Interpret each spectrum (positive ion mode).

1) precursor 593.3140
strong (>30%): 89.0597 [C4H9O2+] 133.0858 593.3148 [C26H50NaO13+ precursor]
medium (5-30%): 71.0496 [C4H7O+] 73.0287 [C3H5O2+] 87.0440 [C4H7O2+] 177.1125 447.3481
weak (<5%): 59.0497 73.0651 80.0544 81.0697 90.0630 97.0649 99.0442 102.0677 103.0393 107.0855 113.0596 117.0909 131.0705 144.0766 188.1024 283.1733
What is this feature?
C26H50NaO13+; most likely C26H50O13 as [M+Na]+. No structure assigned. This ion alone may not settle the call. It comes off at 3.8 min.

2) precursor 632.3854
strong (>30%): 89.0597 [C4H9O2+] 201.1121 [C10H17O4+]
medium (5-30%): 83.0856 [C6H11+] 87.0441 [C4H7O2+] 133.0859 183.1017 [C10H15O3+] 245.1383 [C12H21O5+] 289.1641 [C14H25O6+]
weak (<5%): 55.0546 73.0287 99.0440 111.0805 [C7H11O+] 113.0595 157.0859 175.0963 177.1122 199.1329 202.1154 227.1270 333.1912 [C16H29O7+]
Best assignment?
C28H58NO14+; most likely C28H54O14 as [M+NH4]+. No structure assigned. It comes off at 3.9 min.
Candidates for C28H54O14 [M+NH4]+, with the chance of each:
O=C(CCCCCCC(=O)OCCOCCOCCOCCOCCO)OCCOCCOCCOCCOCCO (in silico) (0.13)
O=C(O)CCCCCCC(=O)OCCOCCOCCOCCOCCOCCOCCOCCOCCOCCO (in silico) (0.06)
something else (0.81)

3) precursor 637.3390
strong (>30%): 89.0597 [C4H9O2+] 133.0859 637.3417 [C28H54NaO14+ precursor]
medium (5-30%): 73.0285 [C3H5O2+] 73.0650 [C4H9O+] 87.0441 [C4H7O2+] 99.0439 [C5H7O2+] 103.0391 [C4H7O3+] 177.1118 447.3458 [C26H48NaO4+]
weak (<5%): 59.0495 67.0545 [C5H7+] 71.0493 [C4H7O+] 79.0544 80.0544 81.0335 81.0699 82.8918 83.0493 90.0631 93.0697 97.0647 103.0750 113.0597 117.0908 124.0808 144.0764 166.0895 175.0957 280.8858 283.1723 392.7417 463.2492 544.5558 611.4837
What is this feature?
C28H54NaO14+; most likely C28H54O14 as [M+Na]+. No structure assigned. This ion alone may not settle the call. It comes off at 3.9 min.

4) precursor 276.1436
strong (>30%): 79.0544 [C6H7+] 97.0648 [C6H9O+] 234.9517
medium (5-30%): 139.0754 [C8H11O2+] 199.0964 [C10H15O4+] 257.9676
weak (<5%): 69.0702 98.0681 121.1012 157.0858 235.9511 252.9620
Which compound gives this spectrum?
C12H22NO6+; most likely C12H18O6 as [M+NH4]+. No structure assigned. It comes off at 3.9 min.
Candidates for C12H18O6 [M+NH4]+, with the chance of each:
(3,4-diacetyloxycyclohexyl) acetate, CC(=O)OC1CCC(OC(C)=O)C(OC(C)=O)C1 (0.06)
(2,3-diacetyloxycyclohexyl) acetate, CC(=O)OC1CCCC(OC(C)=O)C1OC(C)=O (0.05)
[(2R,3S)-2,3-diacetyloxyhex-5-enyl] acetate, C=CCC(OC(C)=O)C(COC(C)=O)OC(C)=O (0.04)
2,2-bis(acetyloxymethyl)but-3-enyl acetate, C=CC(COC(C)=O)(COC(C)=O)COC(C)=O (0.03)
2,3-bis(acetyloxymethyl)but-3-enyl acetate, C=C(COC(C)=O)C(COC(C)=O)COC(C)=O (0.03)
something else (0.79)

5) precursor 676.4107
strong (>30%): 89.0597 [C4H9O2+] 133.0859 201.1120 [C10H17O4+]
medium (5-30%): 73.0286 [C3H5O2+] 83.0856 [C6H11+] 87.0441 [C4H7O2+] 107.0856 [C8H11+] 177.1123 183.1018 [C10H15O3+] 202.1154 245.1384 [C12H21O5+] 289.1640 [C14H25O6+]
weak (<5%): 55.0547 67.0546 71.0495 79.0544 81.0699 103.0390 111.0804 [C7H11O+] 113.0596 [C6H9O2+] 125.0961 131.0705 175.0967 [C8H15O4+] 199.1323 [C11H19O3+] 227.1283 271.1539 333.1909 [C16H29O7+] 447.3466 [C28H47O4+]
Which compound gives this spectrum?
C30H62NO15+; most likely C30H58O15 as [M+NH4]+. No structure assigned. It comes off at 3.9 min.
Candidates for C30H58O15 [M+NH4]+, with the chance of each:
O=C(O)CCCCCCC(=O)OCCOCCOCCOCCOCCOCCOCCOCCOCCOCCOCCO (in silico) (0.07)
O=C(CCCCCCC(=O)OCCOCCOCCOCCOCCOCCO)OCCOCCOCCOCCOCCO (in silico) (0.04)
something else (0.89)

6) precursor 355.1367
strong (>30%): 59.0496 [C3H7O+] 89.0597 [C4H9O2+] 117.0911 [C6H13O2+] 235.0939 [C11H16NaO4+] 259.1182 [C12H19O6+] 295.1143 [C13H20NaO6+] 295.1509 305.0697 355.1357 [C15H24NaO8+ precursor]
medium (5-30%): 67.0544 [C5H7+] 73.0286 [C3H5O2+] 79.0544 [C6H7+] 81.0700 [C6H9+] 87.0442 [C4H7O2+] 93.0700 [C7H9+] 95.0855 [C7H11+] 99.0803 [C6H11O+] 107.0855 [C8H11+] 109.1012 [C8H13+] 131.0856 [C10H11+] 133.0857 135.0802 [C9H11O+] 153.0913 [C9H13O2+] 196.1334 211.0647 229.0740 235.1295 [C12H20NaO3+] 243.0874 [C11H15O6+] 251.1250 [C12H20NaO4+] 257.1032
weak (<5%): 57.0339 [C3H5O+] 69.0703 [C5H9+] 85.0648 [C5H9O+] 119.0853 [C9H11+] 135.1169 [C10H15+] 244.0947
Which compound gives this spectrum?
C15H24NaO8+; most likely C15H24O8 as [M+Na]+. No structure assigned. It comes off at 4.0 min.

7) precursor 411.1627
strong (>30%): 131.0856 [C10H11+] 149.0961 [C10H13O+] 199.1328 [C11H19O3+] 291.1198 [C14H20NaO5+] 351.1417 [C16H24NaO7+] 411.1629 [C18H28NaO9+ precursor]
medium (5-30%): 73.0286 [C3H5O2+] 79.0544 [C6H7+] 89.0597 [C4H9O2+] 91.0543 [C7H7+] 95.0491 [C6H7O+] 105.0699 [C8H9+] 107.0855 [C8H11+] 109.1012 [C8H13+] 133.0858 200.1362 231.0993 [C12H16NaO3+] 352.1450
weak (<5%): 67.0545 [C5H7+] 93.0698 121.0646 121.1010 132.0888 137.0629 150.0997 171.0782 209.1171 292.1232
Best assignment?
C18H28NaO9+; most likely C18H28O9 as [M+Na]+. No structure assigned. It comes off at 4.0 min.
Candidates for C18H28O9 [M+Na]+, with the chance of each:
CC(=O)OCC(OC(C)=O)C1(C)CCC(C(C)(COC(C)=O)OC(C)=O)O1 (0.09)
CC(=O)OCC(C)C(OC(C)=O)C1OC(OC(C)=O)CC(OC(C)=O)C1C (0.03)
something else (0.88)

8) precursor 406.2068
strong (>30%): 107.0855 [C8H11+] 131.0855 [C10H11+] 149.0962 [C10H13O+]
medium (5-30%): 79.0544 [C6H7+] 91.0542 [C7H7+] 95.0491 [C6H7O+] 105.0699 [C8H9+] 209.1172 [C12H17O3+] 269.1381 [C14H21O5+]
weak (<5%): 57.0340 67.0546 89.0598 93.0698 121.0649 121.1012 132.0888 150.0996
What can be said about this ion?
C18H32NO9+; most likely C18H28O9 as [M+NH4]+. No structure assigned. It comes off at 4.0 min.
Candidates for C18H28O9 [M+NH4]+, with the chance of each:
CC(=O)OCC(OC(C)=O)C1(C)CCC(C(C)(COC(C)=O)OC(C)=O)O1 (0.11)
something else (0.89)

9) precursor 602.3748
strong (>30%): 215.1279 [C11H19O4+]
medium (5-30%): 89.0597 [C4H9O2+] 97.1012 [C7H13+] 125.0961 [C8H13O+] 133.0859 259.1537 [C13H23O5+] 303.1795 [C15H27O6+]
weak (<5%): 99.0440 177.1121 197.1171 216.1314 347.2064
What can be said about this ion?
C27H56NO13+; most likely C27H52O13 as [M+NH4]+. No structure assigned. It comes off at 4.1 min.
Candidates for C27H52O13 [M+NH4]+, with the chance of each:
O=C(O)CCCCCCCC(=O)OCCOCCOCCOCCOCCOCCOCCOCCOCCO (in silico) (0.15)
O=C(CCCCCCCC(=O)OCCOCCOCCOCCOCCO)OCCOCCOCCOCCO (in silico) (0.07)
something else (0.78)

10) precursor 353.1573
strong (>30%): 293.1354 [C14H22NaO5+] 353.1572 [C16H26NaO7+ precursor]
medium (5-30%): 93.0699 [C7H9+] 133.1011 151.1117 [C10H15O+] 211.1329 [C12H19O3+] 233.1150 [C12H18NaO3+]
weak (<5%): 67.0545 81.0700 [C6H9+] 91.0542 [C7H7+] 97.0648 [C6H9O+] 105.0699 [C8H9+] 107.0854 [C8H11+] 109.1012 163.0730 294.1389
What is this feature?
C16H26NaO7+; most likely C16H26O7 as [M+Na]+. No structure assigned. It comes off at 4.1 min.

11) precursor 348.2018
strong (>30%): 93.0699 [C7H9+] 97.0648 [C6H9O+] 133.1011 151.1118 [C10H15O+] 211.1329 [C12H19O3+]
medium (5-30%): 67.0546 [C5H7+] 81.0700 [C6H9+] 91.0542 [C7H7+] 105.0698 [C8H9+] 107.0855 [C8H11+] 109.1011 [C8H13+] 271.1537 [C14H23O5+]
weak (<5%): 71.0494 79.0543 [C6H7+] 83.0492 94.0732 95.0491 95.0854 109.0647 123.0804 123.1168 134.1044 149.0962 150.0998 152.1151 169.1223 212.1363
Identity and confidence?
C16H30NO7+; most likely C16H26O7 as [M+NH4]+. No structure assigned. It comes off at 4.1 min.

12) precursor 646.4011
strong (>30%): 215.1279 [C11H19O4+]
medium (5-30%): 89.0597 [C4H9O2+] 97.1012 [C7H13+] 125.0961 [C8H13O+] 133.0859 259.1537 [C13H23O5+] 303.1795 [C15H27O6+]
weak (<5%): 87.0441 99.0440 177.1121 197.1171 216.1314 241.1433 347.2064
Best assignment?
C29H60NO14+; most likely C29H56O14 as [M+NH4]+. No structure assigned. It comes off at 4.1 min.
Candidates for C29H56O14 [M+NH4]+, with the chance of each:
O=C(O)CCCCCCCC(=O)OCCOCCOCCOCCOCCOCCOCCOCCOCCOCCO (in silico) (0.16)
something else (0.84)

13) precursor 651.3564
strong (>30%): 651.3566 [C29H56NaO14+ precursor]
medium (5-30%): 89.0598 [C4H9O2+] 133.0858
weak (<5%): 73.0285 [C3H5O2+] 80.0546 87.0440 [C4H7O2+] 102.0678 105.0696 [C8H9+] 113.0597 [C6H9O2+] 144.0766 163.0272 177.1119 233.0692 447.3474 [C28H47O4+] 463.2502 [C20H40NaO10+] 519.1633 629.3482 636.3369
What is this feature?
C29H56NaO14+; most likely C29H56O14 as [M+Na]+. No structure assigned. This ion alone may not settle the call. It comes off at 4.1 min.

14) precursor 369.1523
strong (>30%): 101.0597 [C5H9O2+] 249.1095 [C12H18NaO4+] 309.1300 [C14H22NaO6+] 369.1518 [C16H26NaO8+ precursor]
medium (5-30%): 102.0629 107.0854 [C8H11+] 149.0960 [C10H13O+] 167.1065 [C10H15O2+] 189.0885 [C10H14NaO2+]
weak (<5%): 59.0496 [C3H7O+] 79.0544 [C6H7+] 81.0702 93.0697 [C7H9+] 105.0697 [C8H9+] 109.1009 121.1010 [C9H13+] 131.0856 147.1167 161.1325 227.1272 [C12H19O4+] 250.1133 310.1332
Best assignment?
C16H26NaO8+; most likely C16H26O8 as [M+Na]+. No structure assigned. It comes off at 4.1 min.

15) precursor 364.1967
strong (>30%): 107.0855 [C8H11+] 149.0961 [C10H13O+] 167.1066 [C10H15O2+] 227.1278 [C12H19O4+]
medium (5-30%): 79.0543 [C6H7+] 93.0698 [C7H9+] 105.0698 [C8H9+] 115.0753 [C6H11O2+] 121.1011 [C9H13+] 131.0853 [C10H11+]
weak (<5%): 55.0546 67.0545 81.0699 85.0284 [C4H5O2+] 85.0649 101.0596 [C5H9O2+] 108.0886 150.0992 215.1278 228.1304
What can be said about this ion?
C16H30NO8+; most likely C16H26O8 as [M+NH4]+. No structure assigned. Likely class: Carboxylic acids and derivatives. It comes off at 4.1 min.

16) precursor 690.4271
strong (>30%): 89.0597 [C4H9O2+] 215.1278 [C11H19O4+]
medium (5-30%): 97.1012 [C7H13+] 125.0960 [C8H13O+] 133.0858 259.1535 [C13H23O5+] 303.1793 [C15H27O6+]
weak (<5%): 87.0440 99.0440 177.1120 197.1169 216.1310 241.1434 347.2064
Annotation?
C31H64NO15+; most likely C31H60O15 as [M+NH4]+. No structure assigned. It comes off at 4.2 min.
Candidates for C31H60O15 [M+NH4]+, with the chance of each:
O=C(O)CCCCCCCC(=O)OCCOCCOCCOCCOCCOCCOCCOCCOCCOCCOCCO (in silico) (0.20)
something else (0.80)

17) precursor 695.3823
strong (>30%): 89.0597 [C4H9O2+] 695.3822 [C31H60NaO15+ precursor]
medium (5-30%): 87.0441 [C4H7O2+] 133.0858
weak (<5%): 61.9388 67.0544 69.0338 71.0495 [C4H7O+] 73.0286 [C3H5O2+] 73.0649 [C4H9O+] 79.0544 [C6H7+] 80.0546 81.0337 [C5H5O+] 81.0699 [C6H9+] 83.0492 [C5H7O+] 91.0541 [C7H7+] 93.0703 95.0491 97.0643 103.0390 [C4H7O3+] 105.0698 [C8H9+] 115.0755 [C6H11O2+] 131.0707 [C6H11O3+] 131.0851 177.1125 188.1026 215.1280 [C11H19O4+] 221.1376 [C10H21O5+] 265.2883 280.0120 447.3473 [C28H47O4+] 507.2748 [C22H44NaO11+] 674.3989
Annotation?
C31H60NaO15+; most likely C31H60O15 as [M+Na]+. No structure assigned. This ion alone may not settle the call. It comes off at 4.2 min.

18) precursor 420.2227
strong (>30%): 105.0698 [C8H9+] 145.1011 [C11H13+] 163.1117 [C11H15O+] 223.1329 [C13H19O3+] 283.1534 [C15H23O5+]
medium (5-30%): 79.0543 [C6H7+] 91.0542 [C7H7+] 93.0698 [C7H9+] 107.0854 [C8H11+] 117.0698 [C9H9+] 119.0855 [C9H11+] 121.0647 [C8H9O+] 121.1011 [C9H13+] 135.1167 [C10H15+] 164.1150 181.1221 [C11H17O2+] 253.1432 [C14H21O4+] 284.1567
weak (<5%): 57.0339 67.0545 71.0494 81.0699 95.0490 107.0490 109.0646 130.0777 135.0804 224.1364 241.1431 343.1751
Identity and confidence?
C19H34NO9+; most likely C19H30O9 as [M+NH4]+. No structure assigned. It comes off at 4.2 min.
Candidates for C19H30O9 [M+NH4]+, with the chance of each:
CC(=O)OCC(OC(C)=O)C(OC(C)=O)C1OC(C)(C)CC(OC(C)=O)C1C (0.07)
CCC(OC(C)=O)C(C)C1OC(OC(C)=O)(C(=O)OC)CC(OC(C)=O)C1C (0.03)
something else (0.90)

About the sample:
Organism or sample type: Homo sapiens
Mass spectrometer: Q Exactive
Study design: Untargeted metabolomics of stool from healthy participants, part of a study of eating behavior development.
Method: C18 RP-UHPLC, Q Exactive, positive mode
Clinical group: healthy
Extract: ethanol-water (9:1)
Material: stool
Study: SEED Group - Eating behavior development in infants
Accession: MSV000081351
